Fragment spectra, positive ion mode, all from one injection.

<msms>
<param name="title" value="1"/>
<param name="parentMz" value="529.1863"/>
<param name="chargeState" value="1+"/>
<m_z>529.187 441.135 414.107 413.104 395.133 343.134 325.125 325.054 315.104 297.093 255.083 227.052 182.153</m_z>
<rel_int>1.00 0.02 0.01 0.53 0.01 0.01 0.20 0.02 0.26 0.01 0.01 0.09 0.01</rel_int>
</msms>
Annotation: Ion C22H34NaO13+, likely [M+Na]+ of C22H34O13; structure open. Likely class: Carboxylic acids and derivatives. RT = 8.4 min.
Peaks: 227.052: C8H12NaO6+; 315.104: C12H20NaO8+; 325.125: C14H22NaO7+; 413.104: C16H22NaO11+ loss of C6H12O2; 529.187: precursor

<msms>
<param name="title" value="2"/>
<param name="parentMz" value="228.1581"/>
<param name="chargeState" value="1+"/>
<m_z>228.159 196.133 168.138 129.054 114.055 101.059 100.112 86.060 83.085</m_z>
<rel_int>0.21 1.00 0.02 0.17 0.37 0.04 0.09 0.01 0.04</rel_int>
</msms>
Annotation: Ion C12H22NO3+, likely [M+H]+ of C12H21NO3; structure open. Likely class: Fatty Acyls. RT = 8.9 min.
Peaks: 83.085: C6H11+ loss of C6H11NO3; 100.112: C6H14N+ loss of C6H8O3; 101.059: C5H9O2+ loss of C7H13NO; 114.055: C5H8NO2+ loss of C7H14O; 129.054: C6H9O3+ loss of C6H13N; 196.133: C11H18NO2+ loss of CH4O; 228.159: precursor
Candidates for C12H21NO3 [M+H]+, with the chance of each: 0.16 COC(=O)CCCC(=O)NC1CCCCC1 (in silico); 0.84 none of these

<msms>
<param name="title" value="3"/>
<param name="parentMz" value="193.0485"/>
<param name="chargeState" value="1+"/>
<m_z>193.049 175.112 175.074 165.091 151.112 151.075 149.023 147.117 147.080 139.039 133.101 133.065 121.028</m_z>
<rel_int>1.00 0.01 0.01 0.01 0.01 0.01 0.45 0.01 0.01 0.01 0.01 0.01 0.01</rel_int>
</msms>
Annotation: The ion is C10H9O4+. RT = 8.9 min.
Peaks: 149.023: C8H5O3+ loss of C2H4O; 193.049: precursor
Candidates, with the chance of each: 0.14 4-[(2-hydroxyethoxy)carbonyl]benzoic acid, O=C(O)c1ccc(C(=O)OCCO)cc1 as [M+H-H2O]+; 0.09 3,4-dihydro-2,5-benzodioxocine-1,6-dione, O=C1OCCOC(=O)c2ccccc21 as [M+H]+; 0.07 3,6-dioxabicyclo[6.3.1]dodeca-1(12),8,10-triene-2,7-dione, O=C1OCCOC(=O)c2cccc1c2 as [M+H]+; 0.05 3,6-dioxabicyclo[6.2.2]dodeca-1(10),8,11-triene-2,7-dione, O=C1OCCOC(=O)c2ccc1cc2 as [M+H]+; 0.65 none of these

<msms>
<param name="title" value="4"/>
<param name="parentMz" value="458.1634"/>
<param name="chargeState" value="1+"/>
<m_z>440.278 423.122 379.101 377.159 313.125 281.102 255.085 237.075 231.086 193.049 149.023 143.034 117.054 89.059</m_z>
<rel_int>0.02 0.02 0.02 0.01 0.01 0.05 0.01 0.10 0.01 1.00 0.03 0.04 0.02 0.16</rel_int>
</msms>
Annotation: The ion is C20H28NO11+. RT = 8.8 min.
Peaks: 89.059: C4H9O2+; 193.049: C10H9O4+; 237.075: C12H13O5+; 281.102: C14H17O6+ loss of C6H11NO5

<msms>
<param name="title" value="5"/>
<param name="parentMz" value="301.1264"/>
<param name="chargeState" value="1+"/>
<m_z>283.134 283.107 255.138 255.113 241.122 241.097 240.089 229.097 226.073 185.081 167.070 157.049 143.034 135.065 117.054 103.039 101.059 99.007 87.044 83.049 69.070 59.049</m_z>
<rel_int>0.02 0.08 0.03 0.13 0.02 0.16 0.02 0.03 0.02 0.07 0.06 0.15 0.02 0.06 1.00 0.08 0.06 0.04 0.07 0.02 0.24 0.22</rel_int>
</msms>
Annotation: The ion is C14H21O7+. RT = 8.3 min.
Peaks: 59.049: C3H7O+; 69.070: C5H9+; 87.044: C4H7O2+; 99.007: C4H3O3+; 101.059: C5H9O2+; 103.039: C4H7O3+ loss of C10H14O4; 117.054: C5H9O3+ loss of C9H12O4; 135.065: C5H11O4+ loss of C9H10O3; 157.049: C7H9O4+ loss of C7H12O3; 167.070: C9H11O3+ loss of C5H10O4; 185.081: C9H13O4+ loss of C5H8O3

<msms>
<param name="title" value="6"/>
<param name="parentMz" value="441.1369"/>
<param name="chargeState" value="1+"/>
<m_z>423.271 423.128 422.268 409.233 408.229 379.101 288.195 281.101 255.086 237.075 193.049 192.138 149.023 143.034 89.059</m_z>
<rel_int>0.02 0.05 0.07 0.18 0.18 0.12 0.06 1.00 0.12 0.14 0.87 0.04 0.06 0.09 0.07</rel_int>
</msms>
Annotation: The ion is C20H25O11+. RT = 8.9 min.
Peaks: 89.059: C4H9O2+; 143.034: C6H7O4+; 149.023: C8H5O3+; 193.049: C10H9O4+; 237.075: C12H13O5+; 255.086: C12H15O6+ loss of C8H10O5; 281.101: C14H17O6+ loss of C6H8O5; 379.101: C18H19O9+ loss of C2H6O2; 423.128: C20H23O10+ loss of H2O

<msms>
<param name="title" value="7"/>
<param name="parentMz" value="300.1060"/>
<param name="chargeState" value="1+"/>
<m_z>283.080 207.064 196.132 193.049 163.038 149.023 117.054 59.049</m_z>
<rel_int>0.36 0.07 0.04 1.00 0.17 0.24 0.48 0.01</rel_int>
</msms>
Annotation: Ion C13H18NO7+, likely [M+NH4]+ of C13H14O7; structure open. Likely class: Benzene and substituted derivatives. RT = 8.5 min.
Peaks: 117.054: C5H9O3+ loss of C8H9NO4; 149.023: C8H5O3+ loss of C5H13NO4; 163.038: C9H7O3+ loss of C4H11NO4; 193.049: C10H9O4+ loss of C3H9NO3; 207.064: C11H11O4+ loss of C2H7NO3; 283.080: C13H15O7+ loss of NH3

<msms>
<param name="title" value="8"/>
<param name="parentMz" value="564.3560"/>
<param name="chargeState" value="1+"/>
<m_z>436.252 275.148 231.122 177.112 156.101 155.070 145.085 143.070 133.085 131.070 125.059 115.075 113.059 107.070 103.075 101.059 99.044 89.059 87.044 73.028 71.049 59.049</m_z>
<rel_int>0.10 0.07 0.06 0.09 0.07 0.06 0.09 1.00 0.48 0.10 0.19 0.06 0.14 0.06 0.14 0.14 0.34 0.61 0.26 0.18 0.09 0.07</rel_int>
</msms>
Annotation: Ion C24H54NO13+, likely [M+NH4]+ of C24H50O13; structure open. RT = 9.0 min.
Peaks: 59.049: C3H7O+; 71.049: C4H7O+; 73.028: C3H5O2+; 87.044: C4H7O2+; 89.059: C4H9O2+; 99.044: C5H7O2+; 101.059: C5H9O2+; 103.075: C5H11O2+; 107.070: C4H11O3+; 113.059: C6H9O2+; 115.075: C6H11O2+; 125.059: C7H9O2+; 131.070: C6H11O3+; 133.085: C6H13O3+; 143.070: C7H11O3+; 145.085: C7H13O3+; 155.070: C8H11O3+; 156.101: C8H14NO2+; 177.112: C8H17O4+; 231.122: C11H19O5+; 275.148: C13H23O6+
Candidates for C24H50O13 [M+NH4]+, with the chance of each: 0.20 dodecaethylene glycol, OCCOCCOCCOCCOCCOCCOCCOCCOCCOCCOCCOCCO; 0.80 none of these

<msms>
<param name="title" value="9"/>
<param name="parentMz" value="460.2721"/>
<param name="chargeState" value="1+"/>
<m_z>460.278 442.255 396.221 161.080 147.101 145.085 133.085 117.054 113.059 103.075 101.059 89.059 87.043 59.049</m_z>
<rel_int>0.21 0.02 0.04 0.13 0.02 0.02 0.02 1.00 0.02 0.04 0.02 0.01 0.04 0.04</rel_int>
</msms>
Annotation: Ion C19H42NO11+, likely [M+NH4]+ of C19H38O11; structure open. RT = 7.9 min.
Peaks: 103.075: C5H11O2+; 117.054: C5H9O3+; 161.080: C7H13O4+; 396.221: C17H34NO9+ loss of C2H8O2; 460.278: precursor
Candidates for C19H38O11 [M+NH4]+, with the chance of each: 0.17 COC(=O)COCCOCCOCCOCCOCCOCCOCCOCCO; 0.06 O=C(O)CCOCCOCCOCCOCCOCCOCCOCCOCCO; 0.77 none of these

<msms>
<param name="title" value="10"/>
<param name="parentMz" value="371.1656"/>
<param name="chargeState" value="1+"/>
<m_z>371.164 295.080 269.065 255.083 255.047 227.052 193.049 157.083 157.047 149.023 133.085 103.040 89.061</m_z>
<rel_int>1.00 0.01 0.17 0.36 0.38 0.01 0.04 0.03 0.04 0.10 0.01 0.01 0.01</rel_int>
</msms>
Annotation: Ion C16H28NaO8+, likely [M+Na]+ of C16H28O8; structure open. RT = 7.7 min.
Peaks: 149.023: C8H5O3+; 157.047: C5H10NaO4+; 157.083: C6H14NaO3+; 193.049: C10H9O4+ loss of C6H19NaO4; 255.047: C9H12NaO7+ loss of C7H16O; 255.083: C10H16NaO6+ loss of C6H12O2; 371.164: precursor
Candidates for C16H28O8 [M+Na]+, with the chance of each: 0.09 CCC(CO)(CO)COC(=O)C=CC(=O)OCC(CC)(CO)CO (in silico); 0.08 bis(2,6-dihydroxyhexyl) but-2-enedioate, O=C(C=CC(=O)OCC(O)CCCCO)OCC(O)CCCCO; 0.03 bis(1,3-dimethoxy-2-methylpropan-2-yl) (Z)-but-2-enedioate, COCC(C)(COC)OC(=O)C=CC(=O)OC(C)(COC)COC; 0.80 none of these

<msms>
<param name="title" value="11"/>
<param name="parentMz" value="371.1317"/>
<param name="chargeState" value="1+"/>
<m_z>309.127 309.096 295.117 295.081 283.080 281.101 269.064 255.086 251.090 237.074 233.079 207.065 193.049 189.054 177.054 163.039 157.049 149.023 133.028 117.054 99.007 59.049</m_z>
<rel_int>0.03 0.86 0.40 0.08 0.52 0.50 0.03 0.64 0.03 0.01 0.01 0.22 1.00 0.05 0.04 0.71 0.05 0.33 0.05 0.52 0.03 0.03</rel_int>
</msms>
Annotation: Ion C17H23O9+, likely [M+H]+ of C17H22O9; structure open. RT = 9.3 min.
Peaks: 117.054: C5H9O3+; 133.028: C8H5O2+; 149.023: C8H5O3+; 157.049: C7H9O4+; 163.039: C9H7O3+; 189.054: C11H9O3+ loss of C6H14O6; 193.049: C10H9O4+ loss of C7H14O5; 207.065: C11H11O4+ loss of C6H12O5; 255.086: C12H15O6+ loss of C5H8O3; 281.101: C14H17O6+ loss of C3H6O3; 283.080: C13H15O7+ loss of C4H8O2; 295.081: C14H15O7+ loss of C3H8O2; 295.117: C15H19O6+ loss of C2H4O3; 309.096: C15H17O7+ loss of C2H6O2

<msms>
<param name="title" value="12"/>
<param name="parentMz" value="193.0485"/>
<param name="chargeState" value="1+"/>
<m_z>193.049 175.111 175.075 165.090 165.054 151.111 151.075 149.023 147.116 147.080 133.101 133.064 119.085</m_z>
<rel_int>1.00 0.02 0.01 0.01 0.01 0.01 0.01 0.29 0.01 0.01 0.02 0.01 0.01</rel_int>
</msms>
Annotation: The ion is C10H9O4+. May be an in-source fragment. RT = 6.5 min.
Peaks: 149.023: C8H5O3+ loss of C2H4O; 193.049: precursor

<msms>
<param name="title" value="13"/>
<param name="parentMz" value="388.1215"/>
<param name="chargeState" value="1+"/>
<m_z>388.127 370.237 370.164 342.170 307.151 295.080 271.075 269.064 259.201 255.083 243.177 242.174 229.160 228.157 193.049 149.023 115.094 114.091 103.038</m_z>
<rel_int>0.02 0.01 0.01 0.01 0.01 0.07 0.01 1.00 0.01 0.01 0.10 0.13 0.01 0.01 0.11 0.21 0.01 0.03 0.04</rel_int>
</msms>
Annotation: Ion C16H22NO10+, likely [M+NH4]+ of C16H18O10; structure open. RT = 7.7 min.
Peaks: 149.023: C8H5O3+; 193.049: C10H9O4+ loss of C6H13NO6; 269.064: C12H13O7+ loss of C4H9NO3; 295.080: C14H15O7+ loss of C2H7NO3

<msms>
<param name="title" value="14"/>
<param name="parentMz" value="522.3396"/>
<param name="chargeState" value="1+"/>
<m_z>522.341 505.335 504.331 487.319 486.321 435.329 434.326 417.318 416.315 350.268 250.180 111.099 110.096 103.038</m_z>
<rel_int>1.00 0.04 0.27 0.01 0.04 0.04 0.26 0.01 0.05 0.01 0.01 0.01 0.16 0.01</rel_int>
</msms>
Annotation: Best ion formula, uncertain: C29H48NO7+. RT = 9.3 min.
Peaks: 110.096: C7H12N+; 416.315: C26H42NO3+ loss of C3H6O4; 434.326: C26H44NO4+ loss of C3H4O3; 486.321: C29H44NO5+ loss of 2 H2O; 504.331: C29H46NO6+ loss of H2O; 522.341: precursor

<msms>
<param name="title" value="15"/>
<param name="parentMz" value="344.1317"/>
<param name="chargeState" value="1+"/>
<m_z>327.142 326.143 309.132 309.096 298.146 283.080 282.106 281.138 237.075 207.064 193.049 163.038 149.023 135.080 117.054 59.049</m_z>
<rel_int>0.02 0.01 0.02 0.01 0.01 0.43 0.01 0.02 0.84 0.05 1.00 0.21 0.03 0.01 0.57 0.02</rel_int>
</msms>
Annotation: Ion C15H22NO8+, likely [M+NH4]+ of C15H18O8; structure open. RT = 8.7 min.
Peaks: 117.054: C5H9O3+; 163.038: C9H7O3+ loss of C6H15NO5; 193.049: C10H9O4+ loss of C5H13NO4; 207.064: C11H11O4+ loss of C4H11NO4; 237.075: C12H13O5+ loss of C3H9NO3; 283.080: C13H15O7+ loss of C2H7NO

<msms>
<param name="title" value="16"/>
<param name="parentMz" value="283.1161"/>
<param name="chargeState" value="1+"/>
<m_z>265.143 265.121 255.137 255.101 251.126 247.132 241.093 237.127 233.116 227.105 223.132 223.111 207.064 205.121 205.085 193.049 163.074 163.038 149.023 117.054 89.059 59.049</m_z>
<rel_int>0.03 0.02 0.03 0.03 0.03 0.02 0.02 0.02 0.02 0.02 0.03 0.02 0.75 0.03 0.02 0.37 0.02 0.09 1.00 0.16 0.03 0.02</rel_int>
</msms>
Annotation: Ion C14H19O6+, likely [M+H]+ of C14H18O6; structure open. Likely class: Benzene and substituted derivatives. RT = 8.6 min.
Peaks: 117.054: C5H9O3+ loss of C9H10O3; 149.023: C8H5O3+ loss of C6H14O3; 163.038: C9H7O3+ loss of C5H12O3; 193.049: C10H9O4+ loss of C4H10O2; 207.064: C11H11O4+ loss of C3H8O2
Candidates for C14H18O6 [M+H]+, with the chance of each: 0.29 Bis(2-methoxyethyl) phthalate, COCCOC(=O)c1ccccc1C(=O)OCCOC; 0.20 bis(2-hydroxypropyl) benzene-1,2-dicarboxylate, CC(O)COC(=O)c1ccccc1C(=O)OCC(C)O; 0.10 bis(3-hydroxypropyl) benzene-1,2-dicarboxylate, O=C(OCCCO)c1ccccc1C(=O)OCCCO; 0.41 none of these

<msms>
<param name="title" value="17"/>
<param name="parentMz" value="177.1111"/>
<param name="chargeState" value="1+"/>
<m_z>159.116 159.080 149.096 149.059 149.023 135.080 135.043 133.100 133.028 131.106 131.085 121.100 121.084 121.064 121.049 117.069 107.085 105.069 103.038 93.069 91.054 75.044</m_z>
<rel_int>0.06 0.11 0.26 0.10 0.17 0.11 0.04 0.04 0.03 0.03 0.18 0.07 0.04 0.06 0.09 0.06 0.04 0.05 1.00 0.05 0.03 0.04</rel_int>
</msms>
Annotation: Ion C8H17O4+, likely [M+H]+ of C8H16O4; structure open. RT = 6.7 min.
Peaks: 93.069: C7H9+ loss of CH8O4; 103.038: C4H7O3+ loss of C4H10O; 105.069: C8H9+ loss of H8O4; 121.049: C4H9O4+ loss of C4H8
Candidates for C8H16O4 [M+H]+, with the chance of each: 0.19 (2-butoxyethoxy)acetic acid, CCCCOCCOCC(=O)O; 0.03 2-butoxyethyl 2-hydroxyacetate, CCCCOCCOC(=O)CO; 0.78 none of these

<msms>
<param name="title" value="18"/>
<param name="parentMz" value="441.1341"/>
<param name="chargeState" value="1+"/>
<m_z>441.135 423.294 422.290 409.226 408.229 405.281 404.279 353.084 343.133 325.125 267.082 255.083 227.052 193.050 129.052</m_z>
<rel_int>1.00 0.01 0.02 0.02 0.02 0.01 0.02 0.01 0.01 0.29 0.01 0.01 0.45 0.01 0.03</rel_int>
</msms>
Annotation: Ion C18H26NaO11+, likely [M+Na]+ of C18H26O11; structure open. Likely class: Carboxylic acids and derivatives. RT = 8.5 min.
Peaks: 129.052: C4H10NaO3+; 227.052: C8H12NaO6+; 325.125: C14H22NaO7+ loss of C4H4O4; 441.135: precursor

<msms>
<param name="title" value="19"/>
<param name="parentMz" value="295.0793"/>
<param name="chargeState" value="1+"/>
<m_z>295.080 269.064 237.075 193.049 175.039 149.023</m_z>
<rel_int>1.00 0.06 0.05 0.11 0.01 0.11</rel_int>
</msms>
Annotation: Precursor ion composition C14H15O7+; no structure assigned. RT = 7.6 min.
Peaks: 149.023: C8H5O3+ loss of C6H10O4; 175.039: C10H7O3+ loss of C4H8O4; 193.049: C10H9O4+ loss of C4H6O3; 237.075: C12H13O5+ loss of C2H2O2; 269.064: C12H13O7+ loss of C2H2; 295.080: precursor

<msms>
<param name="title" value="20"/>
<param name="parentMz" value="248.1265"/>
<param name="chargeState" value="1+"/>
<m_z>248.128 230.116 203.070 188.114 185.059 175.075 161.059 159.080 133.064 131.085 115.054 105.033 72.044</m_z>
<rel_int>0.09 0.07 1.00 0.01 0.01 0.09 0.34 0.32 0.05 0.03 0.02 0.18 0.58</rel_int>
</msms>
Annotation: Ion C14H18NO3+, likely [M+H]+ of C14H17NO3; structure open. RT = 7.9 min.
Peaks: 72.044: C3H6NO+ loss of C11H12O2; 105.033: C7H5O+ loss of C7H13NO2; 133.064: C9H9O+ loss of C5H9NO2; 159.080: C11H11O+ loss of C3H7NO2; 161.059: C10H9O2+ loss of C4H9NO; 175.075: C11H11O2+ loss of C3H7NO; 203.070: C12H11O3+ loss of C2H7N; 230.116: C14H16NO2+ loss of H2O; 248.128: precursor

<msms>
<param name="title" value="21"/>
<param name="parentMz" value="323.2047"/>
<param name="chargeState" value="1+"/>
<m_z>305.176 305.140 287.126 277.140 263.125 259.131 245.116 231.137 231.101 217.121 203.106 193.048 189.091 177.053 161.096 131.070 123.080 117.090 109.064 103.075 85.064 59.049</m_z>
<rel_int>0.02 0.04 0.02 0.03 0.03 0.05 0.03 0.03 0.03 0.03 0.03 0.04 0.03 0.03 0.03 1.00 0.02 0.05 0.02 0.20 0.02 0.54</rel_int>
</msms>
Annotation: Ion C15H31O7+, likely [M+H]+ of C15H30O7; structure open. Likely class: Organooxygen compounds. RT = 8.1 min.
Peaks: 59.049: C3H7O+; 103.075: C5H11O2+; 117.090: C6H13O2+; 131.070: C6H11O3+ loss of C9H20O4
Candidates for C15H30O7 [M+H]+, with the chance of each: 0.16 CC(O)COC(C)COC(C)COC(C)COC(C)C(=O)O (in silico); 0.03 CC(O)COC(C)COC(C)COC(C)COCCC(=O)O; 0.81 none of these

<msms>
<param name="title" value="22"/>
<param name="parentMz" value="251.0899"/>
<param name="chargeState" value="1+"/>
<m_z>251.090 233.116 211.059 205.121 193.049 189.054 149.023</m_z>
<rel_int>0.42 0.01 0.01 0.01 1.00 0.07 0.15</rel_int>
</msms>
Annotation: The ion is C13H15O5+. RT = 8.9 min.
Peaks: 149.023: C8H5O3+ loss of C5H10O2; 189.054: C11H9O3+ loss of C2H6O2; 193.049: C10H9O4+ loss of C3H6O; 251.090: precursor

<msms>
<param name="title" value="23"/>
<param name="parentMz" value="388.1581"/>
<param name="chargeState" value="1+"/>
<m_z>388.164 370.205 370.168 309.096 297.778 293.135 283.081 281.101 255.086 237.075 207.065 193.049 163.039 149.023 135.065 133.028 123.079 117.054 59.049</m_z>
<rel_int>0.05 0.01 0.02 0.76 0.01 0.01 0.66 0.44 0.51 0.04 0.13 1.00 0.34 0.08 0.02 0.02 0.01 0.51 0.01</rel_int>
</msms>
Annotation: Ion C17H26NO9+, likely [M+NH4]+ of C17H22O9; structure open. RT = 9.2 min.
Peaks: 117.054: C5H9O3+; 149.023: C8H5O3+; 163.039: C9H7O3+; 193.049: C10H9O4+ loss of C7H17NO5; 207.065: C11H11O4+ loss of C6H15NO5; 255.086: C12H15O6+ loss of C5H11NO3; 281.101: C14H17O6+ loss of C3H9NO3; 283.081: C13H15O7+ loss of C4H11NO2; 309.096: C15H17O7+ loss of C2H9NO2

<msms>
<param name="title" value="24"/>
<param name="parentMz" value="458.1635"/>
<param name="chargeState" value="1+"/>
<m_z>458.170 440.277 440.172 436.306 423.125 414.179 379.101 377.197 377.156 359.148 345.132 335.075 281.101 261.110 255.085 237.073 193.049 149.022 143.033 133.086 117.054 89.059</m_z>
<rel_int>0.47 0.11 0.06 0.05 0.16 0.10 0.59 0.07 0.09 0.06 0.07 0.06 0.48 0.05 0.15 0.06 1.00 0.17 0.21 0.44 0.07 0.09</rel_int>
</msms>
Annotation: Ion C20H28NO11+, likely [M+NH4]+ of C20H24O11; structure open. RT = 9.3 min.
Peaks: 89.059: C4H9O2+; 117.054: C5H9O3+; 133.086: C6H13O3+; 143.033: C6H7O4+; 149.022: C8H5O3+; 193.049: C10H9O4+; 255.085: C12H15O6+; 261.110: C15H17O4+ loss of C5H11NO7; 281.101: C14H17O6+ loss of C6H11NO5; 345.132: C19H21O6+ loss of CH7NO5; 379.101: C18H19O9+ loss of C2H9NO2

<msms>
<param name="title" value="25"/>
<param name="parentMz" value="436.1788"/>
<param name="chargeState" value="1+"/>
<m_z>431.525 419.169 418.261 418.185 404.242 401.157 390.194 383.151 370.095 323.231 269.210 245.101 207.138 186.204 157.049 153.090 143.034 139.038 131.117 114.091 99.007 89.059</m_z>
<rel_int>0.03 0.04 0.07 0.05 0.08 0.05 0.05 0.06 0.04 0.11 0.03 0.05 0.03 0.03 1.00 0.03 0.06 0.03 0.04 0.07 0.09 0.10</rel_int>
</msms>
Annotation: Ion C18H30NO11+, likely [M+NH4]+ of C18H26O11; structure open. Likely class: Carboxylic acids and derivatives. RT = 8.5 min.
Peaks: 89.059: C4H9O2+; 99.007: C4H3O3+; 143.034: C6H7O4+; 157.049: C7H9O4+; 245.101: C11H17O6+ loss of C7H13NO5
Candidates for C18H26O11 [M+NH4]+, with the chance of each: 0.34 Tegomil, COC(=O)C=CC(=O)OCCOCCOCCOCCOC(=O)C=CC(=O)OC; 0.11 CC(O)COC(=O)C=CC(=O)OCCOCCOC(=O)C=CC(=O)OCC(C)O; 0.07 COCCOC(=O)C=CC(=O)OCCOCCOC(=O)C=CC(=O)OCCOC; 0.48 none of these

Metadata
Source given for the study: environmental samples
Acquired on: LTQ Orbitrap Elite
Study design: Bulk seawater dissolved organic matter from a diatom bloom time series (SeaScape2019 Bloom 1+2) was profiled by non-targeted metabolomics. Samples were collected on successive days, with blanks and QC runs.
Extract: solid phase extraction, PPL 200 mg
Material: bulk seawater dissolved organic matter
Dataset: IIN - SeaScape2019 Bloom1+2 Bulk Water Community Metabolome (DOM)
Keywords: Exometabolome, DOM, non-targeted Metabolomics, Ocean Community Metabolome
